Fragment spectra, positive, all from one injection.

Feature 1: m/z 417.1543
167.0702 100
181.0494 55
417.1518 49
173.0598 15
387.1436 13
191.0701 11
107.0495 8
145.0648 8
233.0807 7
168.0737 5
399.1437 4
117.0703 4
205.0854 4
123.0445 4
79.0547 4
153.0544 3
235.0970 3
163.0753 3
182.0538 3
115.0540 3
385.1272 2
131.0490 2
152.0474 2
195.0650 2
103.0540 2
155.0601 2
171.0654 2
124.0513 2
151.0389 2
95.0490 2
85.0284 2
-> Ion formula C22H25O8+; adduct and structure open. Retention 5.7 min. CE 40.
Ranked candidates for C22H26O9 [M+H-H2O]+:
Ciwujiatone, COc1cc(C(=O)C2COC(c3cc(OC)c(O)c(OC)c3)C2CO)cc(OC)c1O 34%
none of these 66%
Annotated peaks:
107.0495 C7H7O+
117.0703 C9H9+
145.0648 C10H9O+
167.0702 C9H11O3+
173.0598 C11H9O2+
181.0494 C9H9O4+
191.0701 C11H11O3+
233.0807 C13H13O4+ (C9H12O4 lost)
387.1436 C21H23O7+ (CH2O lost)
399.1437 C22H23O7+ (H2O lost)
417.1518 C22H25O8+ precursor

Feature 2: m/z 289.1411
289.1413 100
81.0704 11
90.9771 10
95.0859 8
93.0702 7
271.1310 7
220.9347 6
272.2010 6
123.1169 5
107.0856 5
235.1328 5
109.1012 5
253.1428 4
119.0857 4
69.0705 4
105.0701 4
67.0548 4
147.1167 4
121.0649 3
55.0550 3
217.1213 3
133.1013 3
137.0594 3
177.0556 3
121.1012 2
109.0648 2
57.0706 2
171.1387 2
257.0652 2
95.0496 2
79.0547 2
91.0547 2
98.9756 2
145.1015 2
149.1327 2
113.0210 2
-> C15H22NaO4+; most likely C15H22O4 as [M+Na]+. No structure assigned. Retention 5.8 min. CE 40.
Annotated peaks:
55.0550 C4H7+
57.0706 C4H9+
67.0548 C5H7+
69.0705 C5H9+
79.0547 C6H7+
81.0704 C6H9+
91.0547 C7H7+ (C8H15NaO4 lost)
93.0702 C7H9+ (C8H13NaO4 lost)
95.0496 C6H7O+ (C9H15NaO3 lost)
95.0859 C7H11+ (C8H11NaO4 lost)
105.0701 C8H9+ (C7H13NaO4 lost)
107.0856 C8H11+ (C7H11NaO4 lost)
109.0648 C7H9O+ (C8H13NaO3 lost)
109.1012 C8H13+ (C7H9NaO4 lost)
113.0210 C3H6NaO3+ (C12H16O lost)
119.0857 C9H11+ (C6H11NaO4 lost)
121.0649 C8H9O+ (C7H13NaO3 lost)
121.1012 C9H13+ (C6H9NaO4 lost)
123.1169 C9H15+ (C6H7NaO4 lost)
133.1013 C10H13+ (C5H9NaO4 lost)
137.0594 C8H9O2+ (C7H13NaO2 lost)
145.1015 C11H13+ (C4H9NaO4 lost)
147.1167 C11H15+ (C4H7NaO4 lost)
149.1327 C11H17+ (C4H5NaO4 lost)
171.1387 C10H19O2+ (C5H3NaO2 lost)
177.0556 C10H9O3+ (C5H13NaO lost)
217.1213 C12H18NaO2+ (C3H4O2 lost)
235.1328 C14H19O3+ (CH3NaO lost)
271.1310 C15H20NaO3+ (H2O lost)
289.1413 C15H22NaO4+ precursor

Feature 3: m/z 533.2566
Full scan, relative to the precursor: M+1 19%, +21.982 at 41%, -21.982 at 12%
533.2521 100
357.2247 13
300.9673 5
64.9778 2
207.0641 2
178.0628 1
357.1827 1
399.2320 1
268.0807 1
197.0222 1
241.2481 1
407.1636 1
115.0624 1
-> No annotation. Retention 5.8 min. CE 40.

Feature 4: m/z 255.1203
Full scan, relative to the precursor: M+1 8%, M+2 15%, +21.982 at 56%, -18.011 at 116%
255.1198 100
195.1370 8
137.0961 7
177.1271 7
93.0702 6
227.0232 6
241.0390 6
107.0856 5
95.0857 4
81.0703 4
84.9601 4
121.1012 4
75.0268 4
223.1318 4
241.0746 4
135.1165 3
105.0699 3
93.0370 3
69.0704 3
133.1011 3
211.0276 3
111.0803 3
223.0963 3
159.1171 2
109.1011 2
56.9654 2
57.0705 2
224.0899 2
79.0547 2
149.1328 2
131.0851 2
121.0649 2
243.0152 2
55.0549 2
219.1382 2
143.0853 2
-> Ion formula C11H20NaO5+; adduct and structure open. This ion alone may not settle the call. Retention 5.8 min. CE 40.
Annotated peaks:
55.0549 C4H7+
57.0705 C4H9+ (C7H11NaO5 lost)
69.0704 C5H9+ (C6H11NaO5 lost)
79.0547 C6H7+ (C5H13NaO5 lost)
81.0703 C6H9+ (C5H11NaO5 lost)
93.0702 C7H9+ (C4H11NaO5 lost)
95.0857 C7H11+ (C4H9NaO5 lost)
105.0699 C8H9+ (C3H11NaO5 lost)
107.0856 C8H11+ (C3H9NaO5 lost)
109.1011 C8H13+ (C3H7NaO5 lost)
111.0803 C7H11O+ (C4H9NaO4 lost)
121.0649 C8H9O+ (C3H11NaO4 lost)
121.1012 C9H13+ (C2H7NaO5 lost)
131.0851 C10H11+ (CH9NaO5 lost)
133.1011 C10H13+ (CH7NaO5 lost)
135.1165 C10H15+ (CH5NaO5 lost)
137.0961 C9H13O+ (C2H7NaO4 lost)
255.1198 C11H20NaO5+ precursor

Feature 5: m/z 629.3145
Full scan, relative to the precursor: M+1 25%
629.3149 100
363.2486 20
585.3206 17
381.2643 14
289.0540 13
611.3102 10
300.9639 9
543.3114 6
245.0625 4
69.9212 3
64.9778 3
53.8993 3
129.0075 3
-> No annotation. Retention 5.8 min. CE 40.

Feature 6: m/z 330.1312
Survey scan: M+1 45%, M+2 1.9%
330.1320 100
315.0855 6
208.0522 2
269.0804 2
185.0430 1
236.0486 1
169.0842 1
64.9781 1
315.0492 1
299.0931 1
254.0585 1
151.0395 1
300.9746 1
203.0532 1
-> Not annotated. Retention 5.8 min. CE 40.

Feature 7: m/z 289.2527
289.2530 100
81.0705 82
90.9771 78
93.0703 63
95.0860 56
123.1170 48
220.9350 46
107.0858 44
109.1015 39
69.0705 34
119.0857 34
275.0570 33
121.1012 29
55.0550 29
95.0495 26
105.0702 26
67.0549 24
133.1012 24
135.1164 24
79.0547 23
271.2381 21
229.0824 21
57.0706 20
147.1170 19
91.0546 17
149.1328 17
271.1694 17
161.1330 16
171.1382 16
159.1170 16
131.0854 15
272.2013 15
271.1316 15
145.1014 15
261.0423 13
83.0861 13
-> Ion formula C20H33O+; adduct and structure open. Retention 5.8 min. CE 40.
Annotated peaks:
55.0550 C4H7+
57.0706 C4H9+
67.0549 C5H7+
69.0705 C5H9+
79.0547 C6H7+
81.0705 C6H9+
83.0861 C6H11+
91.0546 C7H7+ (C13H26O lost)
93.0703 C7H9+ (C13H24O lost)
95.0495 C6H7O+ (C14H26 lost)
95.0860 C7H11+ (C13H22O lost)
105.0702 C8H9+ (C12H24O lost)
107.0858 C8H11+ (C12H22O lost)
109.1015 C8H13+ (C12H20O lost)
119.0857 C9H11+ (C11H22O lost)
121.1012 C9H13+ (C11H20O lost)
123.1170 C9H15+ (C11H18O lost)
131.0854 C10H11+ (C10H22O lost)
133.1012 C10H13+ (C10H20O lost)
135.1164 C10H15+ (C10H18O lost)
145.1014 C11H13+ (C9H20O lost)
147.1170 C11H15+ (C9H18O lost)
149.1328 C11H17+ (C9H16O lost)
159.1170 C12H15+ (C8H18O lost)
161.1330 C12H17+ (C8H16O lost)
289.2530 C20H33O+ precursor

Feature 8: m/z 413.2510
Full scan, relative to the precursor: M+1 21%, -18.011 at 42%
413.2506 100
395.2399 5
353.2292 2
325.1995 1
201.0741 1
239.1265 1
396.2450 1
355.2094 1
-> C20H38NaO7+; most likely C20H38O7 as [M+Na]+. No structure assigned. Retention 5.8 min. CE 40.
Annotated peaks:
201.0741 C7H14NaO5+
239.1265 C11H20NaO4+ (C9H18O3 lost)
325.1995 C16H30NaO5+ (C4H8O2 lost)
353.2292 C18H34NaO5+ (C2H4O2 lost)
355.2094 C17H32NaO6+ (C3H6O lost)
395.2399 C20H36NaO6+ (H2O lost)
413.2506 C20H38NaO7+ precursor

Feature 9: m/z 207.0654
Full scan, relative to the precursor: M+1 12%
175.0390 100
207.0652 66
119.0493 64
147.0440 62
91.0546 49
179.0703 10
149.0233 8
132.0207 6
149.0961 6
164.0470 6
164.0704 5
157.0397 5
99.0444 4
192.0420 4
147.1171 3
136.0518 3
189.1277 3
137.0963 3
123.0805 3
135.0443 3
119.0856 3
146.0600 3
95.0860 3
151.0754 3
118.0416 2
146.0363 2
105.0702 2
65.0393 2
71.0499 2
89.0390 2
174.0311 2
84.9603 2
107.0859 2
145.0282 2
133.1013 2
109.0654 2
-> Ion formula C11H11O4+; adduct and structure open. Retention 5.8 min. CE 40.
Annotated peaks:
91.0546 C7H7+ (C4H4O4 lost)
99.0444 C5H7O2+ (C6H4O2 lost)
119.0493 C8H7O+ (C3H4O3 lost)
147.0440 C9H7O2+ (C2H4O2 lost)
149.0233 C8H5O3+ (C3H6O lost)
175.0390 C10H7O3+ (CH4O lost)
179.0703 C10H11O3+ (CO lost)
207.0652 C11H11O4+ precursor

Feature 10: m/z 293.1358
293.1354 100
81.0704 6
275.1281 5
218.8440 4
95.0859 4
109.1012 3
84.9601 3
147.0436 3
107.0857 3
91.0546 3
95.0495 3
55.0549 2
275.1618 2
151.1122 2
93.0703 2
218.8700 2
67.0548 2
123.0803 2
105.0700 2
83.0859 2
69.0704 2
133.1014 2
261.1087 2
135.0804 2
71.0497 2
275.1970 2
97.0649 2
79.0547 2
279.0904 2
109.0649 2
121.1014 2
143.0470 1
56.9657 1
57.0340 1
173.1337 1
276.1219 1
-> C14H22NaO5+; most likely C14H22O5 as [M+Na]+. No structure assigned. Retention 5.8 min. CE 40.
Annotated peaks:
55.0549 C4H7+
57.0340 C3H5O+
67.0548 C5H7+
69.0704 C5H9+
71.0497 C4H7O+
79.0547 C6H7+
81.0704 C6H9+
83.0859 C6H11+
91.0546 C7H7+
93.0703 C7H9+
95.0495 C6H7O+ (C8H15NaO4 lost)
95.0859 C7H11+ (C7H11NaO5 lost)
97.0649 C6H9O+ (C8H13NaO4 lost)
105.0700 C8H9+ (C6H13NaO5 lost)
107.0857 C8H11+ (C6H11NaO5 lost)
109.0649 C7H9O+ (C7H13NaO4 lost)
109.1012 C8H13+ (C6H9NaO5 lost)
121.1014 C9H13+ (C5H9NaO5 lost)
123.0803 C8H11O+ (C6H11NaO4 lost)
133.1014 C10H13+ (C4H9NaO5 lost)
135.0804 C9H11O+ (C5H11NaO4 lost)
143.0470 C8H8NaO+ (C6H14O4 lost)
147.0436 C9H7O2+ (C5H15NaO3 lost)
151.1122 C10H15O+ (C4H7NaO4 lost)
173.1337 C13H17+ (CH5NaO5 lost)
293.1354 C14H22NaO5+ precursor

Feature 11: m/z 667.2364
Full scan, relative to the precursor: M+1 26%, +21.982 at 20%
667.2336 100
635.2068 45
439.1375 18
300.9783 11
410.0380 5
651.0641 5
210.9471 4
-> No annotation. Retention 5.9 min. CE 40.

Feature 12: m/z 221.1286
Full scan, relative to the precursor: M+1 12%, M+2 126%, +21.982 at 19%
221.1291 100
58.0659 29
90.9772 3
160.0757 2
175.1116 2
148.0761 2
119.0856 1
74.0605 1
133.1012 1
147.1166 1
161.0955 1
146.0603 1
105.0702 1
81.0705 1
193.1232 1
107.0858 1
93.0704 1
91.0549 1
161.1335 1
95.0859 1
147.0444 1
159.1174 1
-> C12H17N2O2+; most likely C12H16N2O2 as [M+H]+. No structure assigned. Retention 5.9 min. CE 40.
Ranked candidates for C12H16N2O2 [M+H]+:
O=c1cccc2n1CC1CC2CN(CO)C1 62%
CN1CC2CC(C1)C(O)n1c2cccc1=O 6%
none of these 32%
Annotated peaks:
58.0659 C3H8N+ (C9H9NO2 lost)
74.0605 C3H8NO+ (C9H9NO lost)
119.0856 C9H11+ (C3H6N2O2 lost)
148.0761 C9H10NO+ (C3H7NO lost)
160.0757 C10H10NO+ (C2H7NO lost)
221.1291 C12H17N2O2+ precursor

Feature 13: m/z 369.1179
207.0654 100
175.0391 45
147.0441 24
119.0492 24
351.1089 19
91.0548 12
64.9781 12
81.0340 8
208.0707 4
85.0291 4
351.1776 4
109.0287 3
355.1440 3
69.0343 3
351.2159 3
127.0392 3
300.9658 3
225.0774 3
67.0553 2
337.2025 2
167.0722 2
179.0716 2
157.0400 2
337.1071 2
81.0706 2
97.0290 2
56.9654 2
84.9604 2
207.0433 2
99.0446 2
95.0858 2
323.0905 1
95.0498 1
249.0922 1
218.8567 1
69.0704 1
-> Ion formula C17H21O9+; adduct and structure open. Likely class: Cinnamic acids and derivatives. Retention 5.9 min. CE 40.
Annotated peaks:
81.0340 C5H5O+
91.0548 C7H7+
119.0492 C8H7O+
147.0441 C9H7O2+
175.0391 C10H7O3+ (C7H14O6 lost)
207.0654 C11H11O4+ (C6H10O5 lost)
351.1089 C17H19O8+ (H2O lost)

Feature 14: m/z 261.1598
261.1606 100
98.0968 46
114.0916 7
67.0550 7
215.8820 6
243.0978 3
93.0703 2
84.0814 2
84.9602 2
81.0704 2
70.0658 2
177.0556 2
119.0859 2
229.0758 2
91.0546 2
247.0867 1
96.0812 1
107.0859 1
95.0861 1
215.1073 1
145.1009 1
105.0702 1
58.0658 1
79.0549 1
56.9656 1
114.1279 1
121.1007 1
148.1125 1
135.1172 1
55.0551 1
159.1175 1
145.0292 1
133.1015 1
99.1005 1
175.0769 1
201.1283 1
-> C15H21N2O2+; most likely C15H20N2O2 as [M+H]+. No structure assigned. Retention 5.9 min. CE 40.
Annotated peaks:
67.0550 C5H7+ (C10H14N2O2 lost)
81.0704 C6H9+ (C9H12N2O2 lost)
84.0814 C5H10N+ (C10H11NO2 lost)
93.0703 C7H9+ (C8H12N2O2 lost)
98.0968 C6H12N+ (C9H9NO2 lost)
114.0916 C6H12NO+ (C9H9NO lost)
261.1606 C15H21N2O2+ precursor

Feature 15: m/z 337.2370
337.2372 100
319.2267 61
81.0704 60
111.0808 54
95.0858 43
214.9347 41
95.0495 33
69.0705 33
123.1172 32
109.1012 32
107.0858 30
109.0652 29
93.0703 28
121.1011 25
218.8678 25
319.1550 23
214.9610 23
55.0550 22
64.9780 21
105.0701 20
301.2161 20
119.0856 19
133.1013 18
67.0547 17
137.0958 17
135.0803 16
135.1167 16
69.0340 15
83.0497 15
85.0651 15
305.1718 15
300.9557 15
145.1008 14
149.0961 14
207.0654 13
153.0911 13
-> Ion formula C20H33O4+; adduct and structure open. Retention 6.0 min. CE 40.
Annotated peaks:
55.0550 C4H7+
67.0547 C5H7+
69.0340 C4H5O+
69.0705 C5H9+
81.0704 C6H9+
83.0497 C5H7O+
85.0651 C5H9O+
93.0703 C7H9+
95.0495 C6H7O+
95.0858 C7H11+
105.0701 C8H9+
107.0858 C8H11+
109.0652 C7H9O+
109.1012 C8H13+
111.0808 C7H11O+
119.0856 C9H11+
121.1011 C9H13+
123.1172 C9H15+
133.1013 C10H13+
135.0803 C9H11O+
135.1167 C10H15+
137.0958 C9H13O+
145.1008 C11H13+ (C9H20O4 lost)
149.0961 C10H13O+ (C10H20O3 lost)
153.0911 C9H13O2+ (C11H20O2 lost)
301.2161 C20H29O2+ (2 H2O lost)
319.2267 C20H31O3+ (H2O lost)
337.2372 C20H33O4+ precursor

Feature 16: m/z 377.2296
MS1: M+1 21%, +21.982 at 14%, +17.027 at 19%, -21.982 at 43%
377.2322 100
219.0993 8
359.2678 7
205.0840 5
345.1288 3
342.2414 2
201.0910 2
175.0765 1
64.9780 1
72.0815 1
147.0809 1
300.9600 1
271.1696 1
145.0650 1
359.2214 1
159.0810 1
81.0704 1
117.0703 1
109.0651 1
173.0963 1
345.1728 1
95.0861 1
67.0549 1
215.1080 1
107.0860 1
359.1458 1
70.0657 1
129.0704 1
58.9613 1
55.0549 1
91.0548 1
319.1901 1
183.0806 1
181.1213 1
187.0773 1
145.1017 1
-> C20H34NaO5+; most likely C20H34O5 as [M+Na]+. No structure assigned. Retention 6.0 min. CE 40.
Annotated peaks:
55.0549 C4H7+
67.0549 C5H7+
81.0704 C6H9+
91.0548 C7H7+
95.0861 C7H11+
107.0860 C8H11+
109.0651 C7H9O+
117.0703 C9H9+
129.0704 C10H9+
145.0650 C10H9O+
145.1017 C11H13+
147.0809 C10H11O+
159.0810 C11H11O+
173.0963 C12H13O+
175.0765 C11H11O2+
181.1213 C9H18NaO2+ (C11H16O3 lost)
183.0806 C13H11O+ (C7H23NaO4 lost)
201.0910 C13H13O2+ (C7H21NaO3 lost)
205.0840 C10H14NaO3+ (C10H20O2 lost)
219.0993 C11H16NaO3+ (C9H18O2 lost)
271.1696 C18H23O2+ (C2H11NaO3 lost)
359.2214 C20H32NaO4+ (H2O lost)
377.2322 C20H34NaO5+ precursor

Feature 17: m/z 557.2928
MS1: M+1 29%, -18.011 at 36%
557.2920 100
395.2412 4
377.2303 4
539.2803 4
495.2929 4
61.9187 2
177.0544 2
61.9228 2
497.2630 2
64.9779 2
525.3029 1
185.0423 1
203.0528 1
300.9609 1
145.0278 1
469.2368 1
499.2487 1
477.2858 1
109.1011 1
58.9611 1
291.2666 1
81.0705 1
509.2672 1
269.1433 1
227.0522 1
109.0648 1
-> C26H46NaO11+; most likely C26H46O11 as [M+Na]+. No structure assigned. Retention 6.0 min. CE 40.
Annotated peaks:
81.0705 C6H9+
109.0648 C7H9O+
109.1011 C8H13+
177.0544 C10H9O3+
185.0423 C6H10NaO5+
203.0528 C6H12NaO6+
227.0522 C8H12NaO6+
291.2666 C18H36NaO+
377.2303 C20H34NaO5+ (C6H12O6 lost)
395.2412 C20H36NaO6+ (C6H10O5 lost)
477.2858 C25H42NaO7+ (CH4O4 lost)
495.2929 C25H44NaO8+ (CH2O3 lost)
557.2920 C26H46NaO11+ precursor

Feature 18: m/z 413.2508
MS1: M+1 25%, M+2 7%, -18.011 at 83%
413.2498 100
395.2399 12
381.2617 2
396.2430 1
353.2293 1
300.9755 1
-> C20H38NaO7+; most likely C20H38O7 as [M+Na]+. No structure assigned. Retention 6.0 min. CE 40.
Annotated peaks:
353.2293 C18H34NaO5+ (C2H4O2 lost)
395.2399 C20H36NaO6+ (H2O lost)
413.2498 C20H38NaO7+ precursor

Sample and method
Species: Triticum aestivum
Mass spectrometer: Thermo Q Exactive HF-X Orbitrap
Sample: method: positive polarity, C18; extract: 80% methanol; strain: Zhengmai 7698; material: grain; chromatography: Reversed phase; Thermo Hypersil GOLD C18 (100 x 2.1mm, 1.9um); cultivar: ZM7698
Data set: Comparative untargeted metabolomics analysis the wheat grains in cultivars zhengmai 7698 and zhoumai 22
